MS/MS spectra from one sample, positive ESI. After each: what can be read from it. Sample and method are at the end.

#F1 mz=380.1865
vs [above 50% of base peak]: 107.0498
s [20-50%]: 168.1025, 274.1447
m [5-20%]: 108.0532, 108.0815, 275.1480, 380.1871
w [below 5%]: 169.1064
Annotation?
Composition C23H26NO4+; not identified further. Confidence 0.94. Retention 9.3 min.
Peak assignments: 107.0498: C7H7O+; 108.0815: C7H10N+; 168.1025: C9H14NO2+; 274.1447: C16H20NO3+; 380.1871: C23H26NO4+ (precursor)

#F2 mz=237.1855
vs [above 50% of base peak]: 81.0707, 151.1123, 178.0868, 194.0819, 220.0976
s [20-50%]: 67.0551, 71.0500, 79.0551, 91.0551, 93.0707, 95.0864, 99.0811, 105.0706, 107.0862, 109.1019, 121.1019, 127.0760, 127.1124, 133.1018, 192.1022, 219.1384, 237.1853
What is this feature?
Likely formula C15H24O2 ([M+H]+, ion C15H25O2+). Confidence 0.97. Retention 9.3 min.
Peak assignments: 67.0551: C5H7+; 71.0500: C4H7O+; 79.0551: C6H7+; 81.0707: C6H9+; 91.0551: C7H7+; 93.0707: C7H9+; 95.0864: C7H11+; 99.0811: C6H11O+; 105.0706: C8H9+; 107.0862: C8H11+; 109.1019: C8H13+; 121.1019: C9H13+; 127.0760: C7H11O2+; 127.1124: C8H15O+; 133.1018: C10H13+; 151.1123: C10H15O+ (C5H10O lost); 237.1853: C15H25O2+ (precursor)

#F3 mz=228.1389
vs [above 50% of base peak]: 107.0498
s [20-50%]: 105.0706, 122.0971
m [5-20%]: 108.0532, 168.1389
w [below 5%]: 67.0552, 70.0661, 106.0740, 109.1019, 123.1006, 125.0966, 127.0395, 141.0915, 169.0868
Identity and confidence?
Likely formula C15H17NO ([M+H]+, ion C15H18NO+). Class: Phenols. Confidence 1.00. Retention 9.3 min.
Possible structures for C15H17NO [M+H]+ (probability): 4-[(2-phenylethylamino)methyl]phenol, Oc1ccc(CNCCc2ccccc2)cc1 34%; 2-[(2-phenylethylamino)methyl]phenol, Oc1ccccc1CNCCc1ccccc1 6%; not listed 60%
Peak assignments: 70.0661: C4H8N+; 105.0706: C8H9+; 107.0498: C7H7O+; 122.0971: C8H12N+

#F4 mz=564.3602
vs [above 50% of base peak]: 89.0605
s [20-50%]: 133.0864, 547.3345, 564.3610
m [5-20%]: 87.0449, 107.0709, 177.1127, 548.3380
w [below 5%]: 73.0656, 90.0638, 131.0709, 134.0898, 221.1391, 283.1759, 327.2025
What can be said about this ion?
Putatively dodecaethylene glycol (C24H50O13, [M+NH4]+): OCCOCCOCCOCCOCCOCCOCCOCCOCCOCCOCCOCCO. Retention 9.3 min.
Peak assignments: 73.0656: C4H9O+; 87.0449: C4H7O2+; 89.0605: C4H9O2+ (piece *CCOCCO); 131.0709: C6H11O3+; 133.0864: C6H13O3+ (piece *CCOCCOCCO); 177.1127: C8H17O4+ (piece *CCOCCOCCOCCO); 221.1391: C10H21O5+ (piece *CCOCCOCCOCCOCCO); 547.3345: C24H51O13+ (NH3 lost); 564.3610: C24H54NO13+ (precursor)

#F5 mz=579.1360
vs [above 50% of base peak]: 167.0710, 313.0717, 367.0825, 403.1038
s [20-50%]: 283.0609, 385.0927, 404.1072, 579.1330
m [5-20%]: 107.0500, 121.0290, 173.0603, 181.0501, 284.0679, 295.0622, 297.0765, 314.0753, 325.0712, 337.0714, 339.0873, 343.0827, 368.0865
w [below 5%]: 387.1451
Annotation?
Likely formula C26H26O15 ([M+H]+, ion C26H27O15+). Class: Flavonoids. Confidence 1.00. Retention 9.3 min.
Peak assignments: 107.0500: C7H7O+; 121.0290: C7H5O2+; 167.0710: C9H11O3+; 173.0603: C11H9O2+; 181.0501: C9H9O4+; 283.0609: C16H11O5+; 295.0622: C17H11O5+; 297.0765: C17H13O5+; 313.0717: C17H13O6+; 339.0873: C19H15O6+; 343.0827: C18H15O7+; 367.0825: C20H15O7+; 387.1451: C21H23O7+; 403.1038: C20H19O9+; 579.1330: C26H27O15+ (precursor)

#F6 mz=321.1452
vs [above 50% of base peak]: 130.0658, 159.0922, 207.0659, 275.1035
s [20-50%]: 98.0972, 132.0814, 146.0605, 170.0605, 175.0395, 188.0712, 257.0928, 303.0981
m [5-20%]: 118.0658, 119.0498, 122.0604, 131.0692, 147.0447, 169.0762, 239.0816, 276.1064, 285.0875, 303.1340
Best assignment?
Likely formula C16H20N2O5 ([M+H]+, ion C16H21N2O5+). Confidence 0.95. Retention 9.4 min.
Peak assignments: 98.0972: C6H12N+; 118.0658: C8H8N+; 119.0498: C8H7O+; 122.0604: C7H8NO+; 130.0658: C9H8N+; 132.0814: C9H10N+; 146.0605: C9H8NO+; 147.0447: C9H7O2+; 159.0922: C10H11N2+; 169.0762: C11H9N2+; 170.0605: C11H8NO+; 175.0395: C10H7O3+; 188.0712: C11H10NO2+; 207.0659: C11H11O4+; 257.0928: C14H13N2O3+ (C2H8O2 lost); 275.1035: C14H15N2O4+ (C2H6O lost)

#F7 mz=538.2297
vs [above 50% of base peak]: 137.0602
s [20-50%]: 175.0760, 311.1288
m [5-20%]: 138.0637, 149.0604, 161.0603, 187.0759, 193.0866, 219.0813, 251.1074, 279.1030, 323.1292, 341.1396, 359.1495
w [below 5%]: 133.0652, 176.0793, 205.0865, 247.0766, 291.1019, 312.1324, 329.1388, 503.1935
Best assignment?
[M+NH4]+, C26H32O11, COc1cc(C2Oc3c(OC)cc(C=CCO)cc3C2CO)ccc1OC1OC(CO)C(O)C(O)C1O, Dehydrodiconiferyl alcohol 4-O-beta-D-glucopyranoside [level 2] No standard was run, so an isomer is possible. Retention 9.4 min.
Peak assignments: 133.0652: C9H9O+; 137.0602: C8H9O2+; 149.0604: C9H9O2+; 161.0603: C10H9O2+; 175.0760: C11H11O2+; 187.0759: C12H11O2+; 193.0866: C11H13O3+; 205.0865: C12H13O3+; 219.0813: C16H11O+; 247.0766: C17H11O2+; 251.1074: C17H15O2+; 279.1030: C18H15O3+; 311.1288: C19H19O4+; 341.1396: C20H21O5+

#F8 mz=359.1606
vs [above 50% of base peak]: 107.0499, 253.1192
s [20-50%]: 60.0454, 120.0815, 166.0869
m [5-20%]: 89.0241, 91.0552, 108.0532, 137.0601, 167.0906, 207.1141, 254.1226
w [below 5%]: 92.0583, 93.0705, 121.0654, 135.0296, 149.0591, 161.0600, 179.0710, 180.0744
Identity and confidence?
Likely formula C19H22N2O5 ([M+H]+, ion C19H23N2O5+). Class: Carboxylic acids and derivatives. Confidence 0.95. Retention 9.3 min.
Peak assignments: 60.0454: C2H6NO+; 89.0241: C3H5O3+; 91.0552: C7H7+; 107.0499: C7H7O+; 120.0815: C8H10N+; 137.0601: C8H9O2+; 166.0869: C9H12NO2+; 207.1141: C11H15N2O2+; 253.1192: C12H17N2O4+

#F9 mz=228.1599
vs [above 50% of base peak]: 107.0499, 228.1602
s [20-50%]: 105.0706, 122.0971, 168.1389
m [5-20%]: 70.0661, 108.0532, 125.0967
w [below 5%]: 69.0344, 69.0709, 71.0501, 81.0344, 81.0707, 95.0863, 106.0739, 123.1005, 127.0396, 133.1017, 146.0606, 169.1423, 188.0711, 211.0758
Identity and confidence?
Composition C12H22NO3+; not identified further. Confidence 1.00. Retention 9.3 min.
Peak assignments: 70.0661: C4H8N+; 71.0501: C4H7O+; 95.0863: C7H11+; 105.0706: C8H9+; 107.0499: C7H7O+; 122.0971: C8H12N+; 125.0967: C8H13O+; 127.0396: C6H7O3+; 168.1389: C10H18NO+ (C2H4O2 lost); 228.1602: C12H22NO3+ (precursor)

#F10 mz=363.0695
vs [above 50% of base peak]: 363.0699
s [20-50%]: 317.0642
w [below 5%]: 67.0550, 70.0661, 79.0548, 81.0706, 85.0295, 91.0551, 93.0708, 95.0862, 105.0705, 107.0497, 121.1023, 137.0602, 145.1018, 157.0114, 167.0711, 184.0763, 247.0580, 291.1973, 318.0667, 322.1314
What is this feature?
Likely formula C15H16O9 ([M+Na]+, ion C15H16NaO9+). Confidence 0.96. Retention 9.3 min.
Peak assignments: 67.0550: C5H7+; 81.0706: C6H9+; 93.0708: C7H9+; 95.0862: C7H11+; 105.0705: C8H9+; 107.0497: C7H7O+; 137.0602: C8H9O2+; 157.0114: C4H6NaO5+; 167.0711: C9H11O3+; 317.0642: C14H14NaO7+ (CH2O2 lost); 363.0699: C15H16NaO9+ (precursor)

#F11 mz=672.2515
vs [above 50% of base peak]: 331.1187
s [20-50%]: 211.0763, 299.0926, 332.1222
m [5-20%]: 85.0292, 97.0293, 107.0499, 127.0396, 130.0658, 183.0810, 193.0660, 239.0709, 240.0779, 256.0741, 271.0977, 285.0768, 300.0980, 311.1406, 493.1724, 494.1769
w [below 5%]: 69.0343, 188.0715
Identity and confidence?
Likely formula C30H38O16 ([M+NH4]+, ion C30H42NO16+). Confidence 0.98. Retention 9.3 min.
Peak assignments: 69.0343: C4H5O+; 85.0292: C4H5O2+; 97.0293: C5H5O2+; 107.0499: C7H7O+; 127.0396: C6H7O3+; 183.0810: C13H11O+; 188.0715: C11H10NO2+; 193.0660: C14H9O+; 211.0763: C14H11O2+; 239.0709: C15H11O3+; 271.0977: C16H15O4+; 285.0768: C16H13O5+; 299.0926: C17H15O5+; 331.1187: C18H19O6+; 493.1724: C24H29O11+

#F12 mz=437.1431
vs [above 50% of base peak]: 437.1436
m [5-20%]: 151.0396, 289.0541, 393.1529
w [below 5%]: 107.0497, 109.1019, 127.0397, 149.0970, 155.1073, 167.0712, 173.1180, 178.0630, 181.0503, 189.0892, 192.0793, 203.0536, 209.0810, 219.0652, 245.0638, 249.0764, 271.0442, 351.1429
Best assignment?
Likely formula C19H26O10 ([M+Na]+, ion C19H26NaO10+). Confidence 0.95. Retention 9.3 min.
Possible structures for C19H26O10 [M+Na]+ (probability): CC(CCc1ccc(O)cc1)OC1OC(COC(=O)CC(=O)O)C(O)C(O)C1O (in silico) 10%; CC(C)c1ccc(CO)c(OC2OC(COC(=O)CC(=O)O)C(O)C(O)C2O)c1 4%; not listed 86%
Peak assignments: 107.0497: C7H7O+; 109.1019: C8H13+; 127.0397: C6H7O3+; 149.0970: C10H13O+; 151.0396: C8H7O3+; 155.1073: C9H15O2+; 167.0712: C9H11O3+; 173.1180: C9H17O3+; 181.0503: C9H9O4+; 189.0892: C10H14NaO2+; 203.0536: C6H12NaO6+; 209.0810: C11H13O4+; 245.0638: C8H14NaO7+; 249.0764: C13H13O5+; 271.0442: C9H12NaO8+; 289.0541: C9H14NaO9+; 351.1429: C16H24NaO7+ (C3H2O3 lost); 437.1436: C19H26NaO10+ (precursor)

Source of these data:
Species: Cyrtopodium glutiniferum
MS platform: Q Exactive Plus
Study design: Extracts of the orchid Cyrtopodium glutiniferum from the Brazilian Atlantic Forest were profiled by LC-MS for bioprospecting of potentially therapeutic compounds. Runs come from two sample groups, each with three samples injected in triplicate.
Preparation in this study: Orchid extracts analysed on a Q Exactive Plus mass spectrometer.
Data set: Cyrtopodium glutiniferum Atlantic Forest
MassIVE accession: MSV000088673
